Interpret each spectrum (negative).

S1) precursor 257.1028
strong (above 33% of base peak) | 59.0138 [C2H3O2-], 87.0091 [C3H3O3-], 153.0925 [C9H13O2-], 155.0717 [C8H11O3-], 257.1065
Call: The ion is C12H17O6-. Observed at 142 s. CE 30.

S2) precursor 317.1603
strong (above 33% of base peak) | 59.0139 [C2H3O2-], 99.0449 [C5H7O2-]
medium (8-33%) | 57.0345 [C3H5O-], 87.0087 [C3H3O3-], 156.0916, 235.9736, 317.1604 [C15H25O7- (precursor)]
Call: The ion is C15H25O7-. Observed at 140 s. CE 30.

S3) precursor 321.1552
strong (above 33% of base peak) | 59.0141 [C2H3O2-], 113.0611 [C6H9O2-], 303.2351
Call: The ion is C14H25O8-. Observed at 146 s. CE 30.

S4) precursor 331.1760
strong (above 33% of base peak) | 59.0138 [C2H3O2-]
medium (8-33%) | 51.9777, 57.0348 [C3H5O-], 87.0091 [C3H3O3-], 88.0373, 259.8963, 271.0186, 271.1190 [C13H19O6- loss of C3H8O], 331.1773 [C16H27O7- (precursor)]
Call: The ion is C16H27O7-. Observed at 146 s. CE 30.

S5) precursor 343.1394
strong (above 33% of base peak) | 59.0138 [C2H3O2-]
medium (8-33%) | 57.0614, 87.0090 [C3H3O3-], 128.8741, 327.7572
Call: The ion is C16H23O8-. Observed at 141 s. CE 30.

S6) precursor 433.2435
strong (above 33% of base peak) | 59.0137 [C2H3O2-]
medium (8-33%) | 87.0088 [C3H3O3-], 89.0241 [C3H5O3-], 97.0657 [C6H9O-], 203.2520, 357.0141, 365.7523, 415.4264
Call: The ion is C21H37O9-. This ion alone may not settle the call. Observed at 144 s. CE 30.

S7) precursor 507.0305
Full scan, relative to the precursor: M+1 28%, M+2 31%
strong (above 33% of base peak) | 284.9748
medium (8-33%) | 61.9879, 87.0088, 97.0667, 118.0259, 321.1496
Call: Unassigned. Observed at 141 s. CE 30.

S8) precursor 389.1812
strong (above 33% of base peak) | 59.0138 [C2H3O2-]
medium (8-33%) | 80.9118, 85.9046, 87.0085 [C3H3O3-], 329.1655
Call: The ion is C18H29O9-. Observed at 140 s. CE 30.

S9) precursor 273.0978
strong (above 33% of base peak) | 59.0138 [C2H3O2-], 87.0086 [C3H3O3-], 213.0765 [C10H13O5- loss of C2H4O2], 273.0987 [C12H17O7- (precursor)]
medium (8-33%) | 210.7892, 251.1496
Call: The ion is C12H17O7-. Observed at 146 s. CE 30.

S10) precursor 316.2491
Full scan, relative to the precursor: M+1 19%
strong (above 33% of base peak) | 59.0138 [C2H3O2-]
weak (below 8%) | 66.0143, 87.0087 [C3H3O3-], 92.0019, 202.8248, 304.8151
Call: Likely formula C17H35NO4 ([M-H]-, ion C17H34NO4-). Observed at 143 s. CE 30.

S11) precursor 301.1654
strong (above 33% of base peak) | 59.0139 [C2H3O2-], 87.0086 [C3H3O3-], 241.1074 [C12H17O5- loss of C3H8O], 301.1636 [C15H25O6- (precursor)]
Call: The ion is C15H25O6-. Observed at 141 s. CE 30.

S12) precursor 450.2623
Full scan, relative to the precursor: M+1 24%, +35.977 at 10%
strong (above 33% of base peak) | 253.2172 [C16H29O2-]
medium (8-33%) | 61.9883, 196.0368, 450.2604 [C21H41NO7P- (precursor)]
Call: The ion is C21H41NO7P-. Likely class: Glycerophospholipids. Observed at 142 s. CE 30.

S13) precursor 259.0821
strong (above 33% of base peak) | 59.0138 [C2H3O2-], 87.0083 [C3H3O3-]
medium (8-33%) | 99.0455 [C5H7O2-]
Call: The ion is C11H15O7-. Observed at 142 s. CE 30.

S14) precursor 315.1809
strong (above 33% of base peak) | 59.0138 [C2H3O2-]
medium (8-33%) | 87.0085 [C3H3O3-], 251.8462, 288.7687, 315.1838 [C16H27O6- (precursor)]
Call: The ion is C16H27O6-. Observed at 145 s. CE 30.

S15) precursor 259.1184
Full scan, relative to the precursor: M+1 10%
strong (above 33% of base peak) | 59.0139 [C2H3O2-], 87.0086 [C3H3O3-], 259.1185 [C12H19O6- (precursor)]
medium (8-33%) | 51.9072, 99.0456 [C5H7O2-], 111.0815 [C7H11O-], 113.0602 [C6H9O2-], 143.0706 [C7H11O3-]
Call: The ion is C12H19O6-. Observed at 145 s. CE 30.

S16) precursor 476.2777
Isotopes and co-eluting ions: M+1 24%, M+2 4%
strong (above 33% of base peak) | 279.2329 [C18H31O2-]
weak (below 8%) | 214.0486, 280.2364, 476.2780 [C23H43NO7P- (precursor)]
Call: Likely formula C23H44NO7P ([M-H]-, ion C23H43NO7P-). Observed at 145 s. CE 30.

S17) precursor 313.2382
strong (above 33% of base peak) | 59.0138 [C2H3O2-], 295.2286 [C18H31O3- loss of H2O], 313.2390 [C18H33O4- (precursor)]
medium (8-33%) | 101.0043, 109.9352, 189.1499 [C10H21O3-], 289.7874
Call: The ion is C18H33O4-. Observed at 142 s. CE 30.

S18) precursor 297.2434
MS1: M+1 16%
strong (above 33% of base peak) | 297.2434 [C18H33O3- (precursor)]
weak (below 8%) | 59.0138 [C2H3O2-], 87.0088 [C3H3O3-], 121.0292, 171.1029 [C9H15O3-], 183.1392 [C11H19O2-], 185.1182 [C10H17O3-], 215.0920, 253.2543 [C17H33O- loss of CO2], 279.2327 [C18H31O2- loss of H2O]
Call: The ion is C18H33O3-. Observed at 140 s. CE 30.

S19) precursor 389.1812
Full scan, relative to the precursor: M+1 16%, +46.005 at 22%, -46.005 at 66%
strong (above 33% of base peak) | 59.0138 [C2H3O2-]
medium (8-33%) | 83.9336, 87.0086 [C3H3O3-], 164.8729, 383.4437
Call: The ion is C18H29O9-. Observed at 146 s. CE 30.

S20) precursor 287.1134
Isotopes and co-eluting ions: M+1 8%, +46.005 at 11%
strong (above 33% of base peak) | 59.0138 [C2H3O2-]
medium (8-33%) | 99.0453 [C5H7O2-], 187.9044, 287.1144 [C13H19O7- (precursor)]
Call: The ion is C13H19O7-. Observed at 145 s. CE 30.

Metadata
Organism or sample type: Caenorhabditis elegans
Acquired on: Thermo Orbitrap ID-X Tribrid
Material: whole worms (day 1 adults)
Genotype: wild type
Medium: NGM plates with OP50, 51 mM NaCl
Time: day 1 adult
Method: negative mode lipidomics, C18
This injection: sample source: C.Elegans tissue
Dataset: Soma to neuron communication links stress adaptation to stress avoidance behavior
